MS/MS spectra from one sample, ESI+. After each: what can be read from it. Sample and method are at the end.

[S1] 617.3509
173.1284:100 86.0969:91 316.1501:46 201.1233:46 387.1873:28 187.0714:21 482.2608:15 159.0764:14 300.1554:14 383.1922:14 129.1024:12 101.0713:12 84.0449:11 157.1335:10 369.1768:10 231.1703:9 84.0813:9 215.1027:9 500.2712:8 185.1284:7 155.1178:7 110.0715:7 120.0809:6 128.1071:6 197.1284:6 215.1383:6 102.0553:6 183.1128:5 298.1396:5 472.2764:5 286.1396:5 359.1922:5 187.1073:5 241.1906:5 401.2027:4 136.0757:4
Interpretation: Likely formula C27H48N6O10 ([M+H]+, ion C27H49N6O10+). Class: Carboxylic acids and derivatives. RT = 4.2 min.
Peak assignments: 500.2712 = C22H38N5O8+; 482.2608 = C22H36N5O7+; 472.2764 = C21H38N5O7+; 387.1873 = C16H27N4O7+; 316.1501 = C13H22N3O6+; 300.1554 = C13H22N3O5+; 298.1396 = C13H20N3O5+; 286.1396 = C12H20N3O5+; 241.1906 = C13H25N2O2+; 231.1703 = C11H23N2O3+; 215.1383 = C10H19N2O3+; 215.1027 = C9H15N2O4+; 201.1233 = C9H17N2O3+; 197.1284 = C10H17N2O2+; 187.1073 = C8H15N2O3+; 187.0714 = C7H11N2O4+; 185.1284 = C9H17N2O2+; 183.1128 = C9H15N2O2+; 173.1284 = C8H17N2O2+; 159.0764 = C6H11N2O3+; 157.1335 = C8H17N2O+; 155.1178 = C8H15N2O+; 128.1071 = C7H14NO+; 110.0715 = C5H8N3+; 102.0553 = C4H8NO2+; 101.0713 = C4H9N2O+; 86.0969 = C5H12N+; 84.0813 = C5H10N+; 84.0449 = C4H6NO+

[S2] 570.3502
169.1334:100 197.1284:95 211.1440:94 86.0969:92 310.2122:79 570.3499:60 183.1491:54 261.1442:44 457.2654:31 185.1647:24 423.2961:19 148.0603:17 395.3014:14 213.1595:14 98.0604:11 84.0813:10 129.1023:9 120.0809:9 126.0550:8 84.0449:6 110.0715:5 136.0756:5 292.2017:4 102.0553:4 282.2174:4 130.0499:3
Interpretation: Likely formula C27H47N5O8 ([M+H]+, ion C27H48N5O8+). Class: Polypeptides. RT = 4.2 min.
Peak assignments: 570.3499 = C27H48N5O8+ (precursor); 457.2654 = C21H37N4O7+; 310.2122 = C16H28N3O3+; 292.2017 = C16H26N3O2+; 261.1442 = C11H21N2O5+; 213.1595 = C11H21N2O2+; 211.1440 = C11H19N2O2+; 197.1284 = C10H17N2O2+; 185.1647 = C10H21N2O+; 183.1491 = C10H19N2O+; 169.1334 = C9H17N2O+; 148.0603 = C5H10NO4+; 136.0756 = C8H10NO+; 126.0550 = C6H8NO2+; 110.0715 = C5H8N3+; 98.0604 = C5H8NO+; 86.0969 = C5H12N+; 84.0813 = C5H10N+; 84.0449 = C4H6NO+

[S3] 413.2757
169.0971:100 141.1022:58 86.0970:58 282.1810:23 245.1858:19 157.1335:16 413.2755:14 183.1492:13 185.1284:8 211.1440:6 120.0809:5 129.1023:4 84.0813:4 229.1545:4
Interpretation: Likely formula C20H36N4O5 ([M+H]+, ion C20H37N4O5+). Class: Polypeptides. RT = 4.2 min.
Peak assignments: 413.2755 = C20H37N4O5+ (precursor); 282.1810 = C14H24N3O3+; 245.1858 = C12H25N2O3+; 211.1440 = C11H19N2O2+; 185.1284 = C9H17N2O2+; 183.1492 = C10H19N2O+; 169.0971 = C8H13N2O2+; 157.1335 = C8H17N2O+; 141.1022 = C7H13N2O+; 86.0970 = C5H12N+

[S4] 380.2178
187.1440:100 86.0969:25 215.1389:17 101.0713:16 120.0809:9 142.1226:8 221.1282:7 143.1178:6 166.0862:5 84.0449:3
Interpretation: Likely formula C19H29N3O5 ([M+H]+, ion C19H30N3O5+). RT = 4.2 min.
Ranked candidates for C19H29N3O5 [M+H]+: Thr-Ile-Phe, CCC(C)C(NC(=O)C(N)C(C)O)C(=O)NC(Cc1ccccc1)C(=O)O: 0.44; Thr-Leu-Phe, CC(C)CC(NC(=O)C(N)C(C)O)C(=O)NC(Cc1ccccc1)C(=O)O: 0.07; other: 0.49
Peak assignments: 221.1282 = C12H17N2O2+; 215.1389 = C10H19N2O3+; 187.1440 = C9H19N2O2+; 166.0862 = C9H12NO2+; 143.1178 = C7H15N2O+; 142.1226 = C8H16NO+; 101.0713 = C4H9N2O+; 86.0969 = C5H12N+

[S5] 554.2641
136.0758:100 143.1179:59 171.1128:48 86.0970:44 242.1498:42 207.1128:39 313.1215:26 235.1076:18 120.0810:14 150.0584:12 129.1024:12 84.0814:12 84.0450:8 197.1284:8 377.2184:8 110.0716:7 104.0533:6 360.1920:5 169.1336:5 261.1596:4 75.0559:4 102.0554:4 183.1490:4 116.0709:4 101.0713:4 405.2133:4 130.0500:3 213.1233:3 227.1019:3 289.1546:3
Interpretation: Likely formula C25H39N5O7S ([M+H]+, ion C25H40N5O7S+). Class: Polypeptides. RT = 4.3 min.
Peak assignments: 377.2184 = C19H29N4O4+; 261.1596 = C15H21N2O2+; 242.1498 = C11H20N3O3+; 235.1076 = C12H15N2O3+; 207.1128 = C11H15N2O2+; 197.1284 = C10H17N2O2+; 183.1490 = C10H19N2O+; 171.1128 = C8H15N2O2+; 169.1336 = C9H17N2O+; 150.0584 = C5H12NO2S+; 143.1179 = C7H15N2O+; 136.0758 = C8H10NO+; 110.0716 = C5H8N3+; 104.0533 = C4H10NS+; 102.0554 = C4H8NO2+; 86.0970 = C5H12N+; 84.0814 = C5H10N+; 84.0450 = C4H6NO+; 75.0559 = C2H7N2O+

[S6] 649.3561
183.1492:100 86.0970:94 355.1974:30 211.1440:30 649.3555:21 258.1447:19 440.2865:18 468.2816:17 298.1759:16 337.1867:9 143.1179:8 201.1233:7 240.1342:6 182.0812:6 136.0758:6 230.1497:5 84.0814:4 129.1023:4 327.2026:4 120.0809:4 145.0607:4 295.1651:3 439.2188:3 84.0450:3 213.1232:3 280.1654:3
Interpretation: Likely formula C31H48N6O9 ([M+H]+, ion C31H49N6O9+). Class: Polypeptides. RT = 4.3 min.
Peak assignments: 649.3555 = C31H49N6O9+ (precursor); 468.2816 = C22H38N5O6+; 298.1759 = C14H24N3O4+; 258.1447 = C11H20N3O4+; 240.1342 = C11H18N3O3+; 230.1497 = C10H20N3O3+; 211.1440 = C11H19N2O2+; 201.1233 = C9H17N2O3+; 183.1492 = C10H19N2O+; 182.0812 = C9H12NO3+; 143.1179 = C7H15N2O+; 136.0758 = C8H10NO+; 86.0970 = C5H12N+; 84.0814 = C5H10N+

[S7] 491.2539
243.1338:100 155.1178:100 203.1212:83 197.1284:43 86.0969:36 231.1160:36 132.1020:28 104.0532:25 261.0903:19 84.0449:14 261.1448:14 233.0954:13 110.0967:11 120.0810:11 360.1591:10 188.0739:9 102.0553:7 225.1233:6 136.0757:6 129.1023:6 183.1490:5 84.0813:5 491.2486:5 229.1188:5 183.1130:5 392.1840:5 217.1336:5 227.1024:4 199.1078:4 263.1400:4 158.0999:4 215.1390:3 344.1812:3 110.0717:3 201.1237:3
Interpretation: Likely formula C21H38N4O7S ([M+H]+, ion C21H39N4O7S+). Class: Carboxylic acids and derivatives. RT = 4.3 min.
Peak assignments: 491.2486 = C21H39N4O7S+ (precursor); 392.1840 = C16H30N3O6S+; 360.1591 = C15H26N3O5S+; 261.1448 = C11H21N2O5+; 243.1338 = C11H19N2O4+; 231.1160 = C10H19N2O2S+; 229.1188 = C10H17N2O4+; 227.1024 = C10H15N2O4+; 225.1233 = C11H17N2O3+; 217.1336 = C13H17N2O+; 203.1212 = C9H19N2OS+; 199.1078 = C9H15N2O3+; 197.1284 = C10H17N2O2+; 188.0739 = C8H14NO2S+; 183.1490 = C10H19N2O+; 183.1130 = C9H15N2O2+; 155.1178 = C8H15N2O+; 136.0757 = C8H10NO+; 132.1020 = C6H14NO2+; 110.0967 = C7H12N+; 104.0532 = C4H10NS+; 102.0553 = C4H8NO2+; 86.0969 = C5H12N+; 84.0813 = C5H10N+; 84.0449 = C4H6NO+

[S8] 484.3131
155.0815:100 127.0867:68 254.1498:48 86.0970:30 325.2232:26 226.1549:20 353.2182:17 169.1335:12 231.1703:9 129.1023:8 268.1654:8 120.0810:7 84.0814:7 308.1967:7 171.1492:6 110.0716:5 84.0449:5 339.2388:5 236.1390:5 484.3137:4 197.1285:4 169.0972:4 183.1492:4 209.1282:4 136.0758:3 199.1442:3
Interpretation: Likely formula C23H41N5O6 ([M+H]+, ion C23H42N5O6+). Class: Polypeptides. RT = 4.3 min.
Ranked candidates for C23H41N5O6 [M+H]+: CCC(C)C(NC(=O)C(NC(=O)C(NC(=O)C1CCCN1C(=O)CN)C(C)C)C(C)C)C(=O)O (in silico): 0.07; CC(C)CC(NC(=O)C(NC(=O)C(NC(=O)C1CCCN1C(=O)CN)C(C)C)C(C)C)C(=O)O (in silico): 0.05; other: 0.88
Peak assignments: 484.3137 = C23H42N5O6+ (precursor); 353.2182 = C17H29N4O4+; 339.2388 = C17H31N4O3+; 325.2232 = C16H29N4O3+; 308.1967 = C16H26N3O3+; 268.1654 = C13H22N3O3+; 254.1498 = C12H20N3O3+; 236.1390 = C12H18N3O2+; 231.1703 = C11H23N2O3+; 226.1549 = C11H20N3O2+; 197.1285 = C10H17N2O2+; 171.1492 = C9H19N2O+; 169.1335 = C9H17N2O+; 155.0815 = C7H11N2O2+; 127.0867 = C6H11N2O+; 110.0716 = C5H8N3+; 86.0970 = C5H12N+; 84.0814 = C5H10N+; 84.0449 = C4H6NO+

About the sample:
Organism listed for the study: Lingulodinium
Mass spectrometer: Q Exactive
Sample: material: seawater dissolved organic matter (PPL extracted); method: positive mode; setting: coastal pier, red tide bloom
Title: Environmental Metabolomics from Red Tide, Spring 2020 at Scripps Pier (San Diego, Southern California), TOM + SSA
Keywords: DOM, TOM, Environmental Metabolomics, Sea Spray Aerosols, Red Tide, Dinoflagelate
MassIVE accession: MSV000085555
